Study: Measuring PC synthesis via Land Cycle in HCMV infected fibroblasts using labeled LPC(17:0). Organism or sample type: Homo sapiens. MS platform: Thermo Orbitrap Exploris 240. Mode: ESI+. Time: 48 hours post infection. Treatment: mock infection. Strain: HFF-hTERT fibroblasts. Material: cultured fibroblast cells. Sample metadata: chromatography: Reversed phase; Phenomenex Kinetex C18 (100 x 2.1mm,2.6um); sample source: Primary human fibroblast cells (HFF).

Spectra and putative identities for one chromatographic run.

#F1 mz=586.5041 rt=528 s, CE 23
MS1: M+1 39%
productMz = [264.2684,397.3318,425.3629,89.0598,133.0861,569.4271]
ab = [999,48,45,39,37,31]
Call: Composition C34H68NO6+; not identified further. Confidence 0.95.
Peak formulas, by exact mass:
- 264.2684 C18H34N+
- 397.3318 C24H45O4+
- 425.3629 C26H49O4+

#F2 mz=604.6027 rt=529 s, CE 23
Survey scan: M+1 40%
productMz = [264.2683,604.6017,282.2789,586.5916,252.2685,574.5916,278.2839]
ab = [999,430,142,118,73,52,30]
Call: Composition C40H78NO2+; not identified further. Likely class: Sphingolipids. Confidence 1.00.
Peak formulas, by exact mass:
- 252.2685 C17H34N+
- 264.2683 C18H34N+
- 282.2789 C18H36NO+
- 574.5916 C39H76NO+
- 586.5916 C40H76NO+
- 604.6017 C40H78NO2+ (precursor)

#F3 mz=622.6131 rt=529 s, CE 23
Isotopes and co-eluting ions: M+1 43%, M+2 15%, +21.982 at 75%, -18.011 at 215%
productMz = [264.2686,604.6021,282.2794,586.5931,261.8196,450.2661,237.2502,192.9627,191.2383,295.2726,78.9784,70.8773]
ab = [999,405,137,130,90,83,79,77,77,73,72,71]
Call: Head-group and chain ions give ceramide: Cer 18:1;O2/22:0, C40H79NO3, [M+H]+. Double-bond positions are not determined.
Peak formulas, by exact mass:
- 264.2686 C18H34N+
- 282.2794 C18H36NO+
- 586.5931 C40H76NO+
- 604.6021 C40H78NO2+

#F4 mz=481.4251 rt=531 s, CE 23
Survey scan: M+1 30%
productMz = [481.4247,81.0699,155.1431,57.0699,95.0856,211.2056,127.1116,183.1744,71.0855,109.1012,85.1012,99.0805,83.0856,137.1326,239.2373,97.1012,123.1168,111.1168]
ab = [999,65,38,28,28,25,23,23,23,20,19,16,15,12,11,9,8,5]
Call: Tentative composition C30H57O4+.
Peak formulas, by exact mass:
- 57.0699 C4H9+
- 71.0855 C5H11+
- 81.0699 C6H9+
- 83.0856 C6H11+
- 85.1012 C6H13+
- 95.0856 C7H11+
- 97.1012 C7H13+
- 99.0805 C6H11O+
- 109.1012 C8H13+
- 111.1168 C8H15+
- 123.1168 C9H15+
- 127.1116 C8H15O+
- 137.1326 C10H17+
- 155.1431 C10H19O+
- 183.1744 C12H23O+
- 211.2056 C14H27O+
- 239.2373 C16H31O+
- 481.4247 C30H57O4+ (precursor)

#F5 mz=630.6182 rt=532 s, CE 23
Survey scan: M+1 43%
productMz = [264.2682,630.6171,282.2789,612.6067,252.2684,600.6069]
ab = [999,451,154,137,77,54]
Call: Composition C42H80NO2+; not identified further. Likely class: Sphingolipids. Confidence 1.00.
Peak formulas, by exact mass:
- 252.2684 C17H34N+
- 264.2682 C18H34N+
- 282.2789 C18H36NO+
- 600.6069 C41H78NO+
- 612.6067 C42H78NO+
- 630.6171 C42H80NO2+ (precursor)

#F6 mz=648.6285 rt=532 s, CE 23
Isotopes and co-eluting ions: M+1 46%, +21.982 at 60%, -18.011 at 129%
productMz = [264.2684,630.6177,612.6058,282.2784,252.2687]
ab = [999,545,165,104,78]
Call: Lipid: Cer 18:1;O2/24:1 (C42H81NO3, [M+H]+).
Peak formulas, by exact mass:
- 252.2687 C17H34N+
- 264.2684 C18H34N+
- 282.2784 C18H36NO+
- 612.6058 C42H78NO+
- 630.6177 C42H80NO2+

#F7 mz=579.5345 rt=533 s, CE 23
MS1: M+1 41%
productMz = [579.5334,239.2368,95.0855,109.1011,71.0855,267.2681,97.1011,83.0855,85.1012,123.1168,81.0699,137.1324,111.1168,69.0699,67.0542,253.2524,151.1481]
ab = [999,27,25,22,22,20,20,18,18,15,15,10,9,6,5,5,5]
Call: C37H71O4+; most likely C37H72O5 as [M+H-H2O]+. No structure assigned. Likely class: Glycerolipids. Confidence 0.90.
Peak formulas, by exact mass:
- 67.0542 C5H7+
- 69.0699 C5H9+
- 71.0855 C5H11+
- 81.0699 C6H9+
- 83.0855 C6H11+
- 85.1012 C6H13+
- 95.0855 C7H11+
- 97.1011 C7H13+
- 109.1011 C8H13+
- 111.1168 C8H15+
- 123.1168 C9H15+
- 137.1324 C10H17+
- 151.1481 C11H19+
- 239.2368 C16H31O+
- 253.2524 C17H33O+
- 267.2681 C18H35O+
- 579.5334 C37H71O4+ (precursor)

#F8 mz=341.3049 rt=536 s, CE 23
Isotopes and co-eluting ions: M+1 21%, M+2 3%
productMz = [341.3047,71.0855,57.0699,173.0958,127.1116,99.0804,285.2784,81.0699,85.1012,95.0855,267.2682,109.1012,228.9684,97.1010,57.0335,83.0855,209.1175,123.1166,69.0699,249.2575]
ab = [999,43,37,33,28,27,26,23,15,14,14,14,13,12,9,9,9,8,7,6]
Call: Composition C21H41O3+; not identified further. Likely class: Glycerolipids. May be an in-source fragment. Confidence 1.00.
Peak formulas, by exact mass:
- 57.0335 C3H5O+
- 57.0699 C4H9+
- 69.0699 C5H9+
- 71.0855 C5H11+
- 81.0699 C6H9+
- 83.0855 C6H11+
- 85.1012 C6H13+
- 95.0855 C7H11+
- 97.1010 C7H13+
- 99.0804 C6H11O+
- 109.1012 C8H13+
- 123.1166 C9H15+
- 127.1116 C8H15O+
- 249.2575 C18H33+
- 267.2682 C18H35O+
- 285.2784 C18H37O2+
- 341.3047 C21H41O3+ (precursor)

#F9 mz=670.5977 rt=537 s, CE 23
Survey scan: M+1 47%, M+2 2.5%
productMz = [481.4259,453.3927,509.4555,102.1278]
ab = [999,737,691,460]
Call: Composition C40H80NO6+; not identified further. Likely class: Glycerolipids. Confidence 0.99.
Peak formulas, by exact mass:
- 453.3927 C28H53O4+
- 481.4259 C30H57O4+
- 509.4555 C32H61O4+

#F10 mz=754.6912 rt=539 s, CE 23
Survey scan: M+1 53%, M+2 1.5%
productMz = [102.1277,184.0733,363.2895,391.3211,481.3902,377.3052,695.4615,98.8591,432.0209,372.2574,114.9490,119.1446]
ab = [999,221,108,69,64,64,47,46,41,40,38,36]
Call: Composition C46H92NO6+; not identified further. Confidence 0.90.
Peak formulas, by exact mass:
- 184.0733 C9H12O4+•
- 363.2895 C23H39O3+
- 377.3052 C24H41O3+
- 391.3211 C25H43O3+

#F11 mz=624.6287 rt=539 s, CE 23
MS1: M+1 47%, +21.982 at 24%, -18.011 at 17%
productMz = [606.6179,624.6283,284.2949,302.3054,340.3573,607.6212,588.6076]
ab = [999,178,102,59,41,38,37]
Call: Lipid Cer 40:0;O2 (C40H81NO3, [M+H]+), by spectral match. (ceramide).
Peak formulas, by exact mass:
- 284.2949 C18H38NO+
- 302.3054 C18H40NO2+
- 340.3573 C22H46NO+
- 588.6076 C40H78NO+
- 606.6179 C40H80NO2+
- 624.6283 C40H82NO3+ (precursor)

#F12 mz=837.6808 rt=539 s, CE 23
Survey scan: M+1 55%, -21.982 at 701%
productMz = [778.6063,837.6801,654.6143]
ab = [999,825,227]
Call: C47H95N2NaO6P+; most likely C47H95N2O6P as [M+Na]+. No structure assigned. Confidence 0.92.
Peak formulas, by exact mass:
- 654.6143 C42H81NNaO2+
- 778.6063 C44H86NNaO6P+
- 837.6801 C47H95N2NaO6P+ (precursor)

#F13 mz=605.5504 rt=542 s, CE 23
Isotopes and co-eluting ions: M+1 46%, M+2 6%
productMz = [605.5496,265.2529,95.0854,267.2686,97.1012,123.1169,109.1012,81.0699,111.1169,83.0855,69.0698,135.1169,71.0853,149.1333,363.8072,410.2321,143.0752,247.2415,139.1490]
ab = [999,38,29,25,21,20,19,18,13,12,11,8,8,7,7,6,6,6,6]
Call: Composition C39H73O4+; not identified further. Confidence 1.00.
Peak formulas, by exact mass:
- 69.0698 C5H9+
- 71.0853 C5H11+
- 81.0699 C6H9+
- 83.0855 C6H11+
- 95.0854 C7H11+
- 97.1012 C7H13+
- 109.1012 C8H13+
- 111.1169 C8H15+
- 123.1169 C9H15+
- 135.1169 C10H15+
- 139.1490 C10H19+
- 149.1333 C11H17+
- 247.2415 C18H31+
- 265.2529 C18H33O+
- 267.2686 C18H35O+
- 605.5496 C39H73O4+ (precursor)

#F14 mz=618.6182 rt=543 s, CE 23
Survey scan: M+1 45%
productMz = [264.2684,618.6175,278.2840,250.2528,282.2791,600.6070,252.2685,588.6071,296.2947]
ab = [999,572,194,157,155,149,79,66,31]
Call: Composition C41H80NO2+; not identified further. Likely class: Sphingolipids. Confidence 1.00.
Peak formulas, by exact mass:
- 250.2528 C17H32N+
- 252.2685 C17H34N+
- 264.2684 C18H34N+
- 278.2840 C19H36N+
- 282.2791 C18H36NO+
- 588.6071 C40H78NO+
- 600.6070 C41H78NO+
- 618.6175 C41H80NO2+ (precursor)

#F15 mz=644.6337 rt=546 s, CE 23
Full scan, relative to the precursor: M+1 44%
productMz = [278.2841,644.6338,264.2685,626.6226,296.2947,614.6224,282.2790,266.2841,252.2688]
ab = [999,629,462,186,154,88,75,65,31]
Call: Fragments are those of a ceramide. Mass fits Cer 43:2;O2, C43H83NO3, as [M+H-H2O]+.
Peak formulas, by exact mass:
- 264.2685 C18H34N+
- 266.2841 C18H36N+
- 278.2841 C19H36N+
- 282.2790 C18H36NO+
- 296.2947 C19H38NO+
- 614.6224 C42H80NO+
- 626.6226 C43H80NO+
- 644.6338 C43H82NO2+ (precursor)

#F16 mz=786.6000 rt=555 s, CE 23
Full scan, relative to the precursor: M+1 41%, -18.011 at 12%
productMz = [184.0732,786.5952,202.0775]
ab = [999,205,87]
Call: Level 3: PC 36:2 | C44H84NO8P | [M+H]+. Sum composition; the individual chains are not resolved.
Peak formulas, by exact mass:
- 184.0732 C5H15NO4P+
- 786.5952 C44H85NO8P+ (precursor)

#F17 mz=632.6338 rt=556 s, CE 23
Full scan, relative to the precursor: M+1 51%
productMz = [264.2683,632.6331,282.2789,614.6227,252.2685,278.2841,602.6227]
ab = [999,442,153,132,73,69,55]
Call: Composition C42H82NO2+; not identified further. Likely class: Sphingolipids. Confidence 1.00.
Peak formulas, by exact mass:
- 252.2685 C17H34N+
- 264.2683 C18H34N+
- 278.2841 C19H36N+
- 282.2789 C18H36NO+
- 602.6227 C41H80NO+
- 614.6227 C42H80NO+
- 632.6331 C42H82NO2+ (precursor)

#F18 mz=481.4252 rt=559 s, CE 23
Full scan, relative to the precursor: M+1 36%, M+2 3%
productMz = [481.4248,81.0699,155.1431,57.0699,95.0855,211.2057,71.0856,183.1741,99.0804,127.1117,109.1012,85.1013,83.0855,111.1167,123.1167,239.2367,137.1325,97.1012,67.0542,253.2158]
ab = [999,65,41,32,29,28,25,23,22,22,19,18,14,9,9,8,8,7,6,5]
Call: Composition C30H57O4+; not identified further. Likely class: Glycerolipids. May be an in-source fragment. Confidence 0.99.
Peak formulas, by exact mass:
- 57.0699 C4H9+
- 67.0542 C5H7+
- 71.0856 C5H11+
- 81.0699 C6H9+
- 83.0855 C6H11+
- 85.1013 C6H13+
- 95.0855 C7H11+
- 97.1012 C7H13+
- 99.0804 C6H11O+
- 109.1012 C8H13+
- 111.1167 C8H15+
- 123.1167 C9H15+
- 127.1117 C8H15O+
- 137.1325 C10H17+
- 155.1431 C10H19O+
- 183.1741 C12H23O+
- 211.2057 C14H27O+
- 239.2367 C16H31O+
- 253.2158 C16H29O2+
- 481.4248 C30H57O4+ (precursor)

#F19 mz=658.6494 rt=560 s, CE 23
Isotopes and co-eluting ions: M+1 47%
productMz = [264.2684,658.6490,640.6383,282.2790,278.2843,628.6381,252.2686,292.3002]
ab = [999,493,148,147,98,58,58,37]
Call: Composition C44H84NO2+; not identified further. Likely class: Sphingolipids. Confidence 1.00.
Peak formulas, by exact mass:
- 252.2686 C17H34N+
- 264.2684 C18H34N+
- 278.2843 C19H36N+
- 282.2790 C18H36NO+
- 628.6381 C43H82NO+
- 640.6383 C44H82NO+
- 658.6490 C44H84NO2+ (precursor)

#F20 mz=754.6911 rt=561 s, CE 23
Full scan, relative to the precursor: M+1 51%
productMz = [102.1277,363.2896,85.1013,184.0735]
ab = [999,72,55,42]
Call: Composition C46H92NO6+; not identified further. Confidence 0.90.
Peak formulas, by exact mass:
- 85.1013 C6H13+
- 363.2896 C23H39O3+

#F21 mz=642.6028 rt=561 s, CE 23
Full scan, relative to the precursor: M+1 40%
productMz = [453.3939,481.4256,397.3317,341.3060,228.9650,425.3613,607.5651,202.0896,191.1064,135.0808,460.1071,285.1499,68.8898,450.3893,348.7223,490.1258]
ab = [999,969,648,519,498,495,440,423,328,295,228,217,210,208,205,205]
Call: diacylglycerol; DG 18:0_18:0; C39H76O5; [M+NH4]+.
Peak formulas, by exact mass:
- 135.0808 C9H11O+
- 191.1064 C12H15O2+
- 341.3060 C21H41O3+
- 607.5651 C39H75O4+

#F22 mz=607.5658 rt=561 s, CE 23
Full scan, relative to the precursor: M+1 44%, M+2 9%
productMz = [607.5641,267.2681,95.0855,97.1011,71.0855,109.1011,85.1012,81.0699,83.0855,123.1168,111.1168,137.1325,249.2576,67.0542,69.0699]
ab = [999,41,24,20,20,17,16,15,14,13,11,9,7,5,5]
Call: Composition C39H75O4+; not identified further. Likely class: Glycerolipids. Confidence 1.00.
Peak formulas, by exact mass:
- 67.0542 C5H7+
- 69.0699 C5H9+
- 71.0855 C5H11+
- 81.0699 C6H9+
- 83.0855 C6H11+
- 85.1012 C6H13+
- 95.0855 C7H11+
- 97.1011 C7H13+
- 109.1011 C8H13+
- 111.1168 C8H15+
- 123.1168 C9H15+
- 137.1325 C10H17+
- 249.2576 C18H33+
- 267.2681 C18H35O+
- 607.5641 C39H75O4+ (precursor)

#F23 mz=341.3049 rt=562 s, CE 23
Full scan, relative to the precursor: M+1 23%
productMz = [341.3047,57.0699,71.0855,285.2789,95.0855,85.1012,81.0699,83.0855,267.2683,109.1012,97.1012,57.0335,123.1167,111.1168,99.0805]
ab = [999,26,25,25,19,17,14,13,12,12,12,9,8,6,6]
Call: Composition C21H41O3+; not identified further. Likely class: Glycerolipids. Confidence 1.00.
Peak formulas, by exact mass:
- 57.0335 C3H5O+
- 57.0699 C4H9+
- 71.0855 C5H11+
- 81.0699 C6H9+
- 83.0855 C6H11+
- 85.1012 C6H13+
- 95.0855 C7H11+
- 97.1012 C7H13+
- 99.0805 C6H11O+
- 109.1012 C8H13+
- 111.1168 C8H15+
- 123.1167 C9H15+
- 267.2683 C18H35O+
- 285.2789 C18H37O2+
- 341.3047 C21H41O3+ (precursor)

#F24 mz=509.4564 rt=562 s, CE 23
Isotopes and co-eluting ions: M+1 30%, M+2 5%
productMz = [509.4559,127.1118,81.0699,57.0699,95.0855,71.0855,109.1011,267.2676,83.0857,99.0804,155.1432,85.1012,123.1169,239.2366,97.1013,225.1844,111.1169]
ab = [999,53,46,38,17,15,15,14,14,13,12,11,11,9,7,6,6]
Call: Composition C32H61O4+; not identified further. Likely class: Glycerolipids. Confidence 0.99.
Peak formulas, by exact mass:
- 57.0699 C4H9+
- 71.0855 C5H11+
- 81.0699 C6H9+
- 83.0857 C6H11+
- 85.1012 C6H13+
- 95.0855 C7H11+
- 97.1013 C7H13+
- 99.0804 C6H11O+
- 109.1011 C8H13+
- 111.1169 C8H15+
- 123.1169 C9H15+
- 127.1118 C8H15O+
- 155.1432 C10H19O+
- 225.1844 C14H25O2+
- 239.2366 C16H31O+
- 267.2676 C18H35O+
- 509.4559 C32H61O4+ (precursor)

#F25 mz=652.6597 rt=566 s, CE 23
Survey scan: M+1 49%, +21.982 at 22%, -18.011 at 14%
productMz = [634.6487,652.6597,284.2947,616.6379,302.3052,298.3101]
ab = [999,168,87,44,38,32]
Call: Cer 42:0;O2, C42H85NO3, [M+H]+ (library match). (ceramide).
Peak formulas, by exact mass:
- 284.2947 C18H38NO+
- 302.3052 C18H40NO2+
- 616.6379 C42H82NO+
- 634.6487 C42H84NO2+
- 652.6597 C42H86NO3+ (precursor)
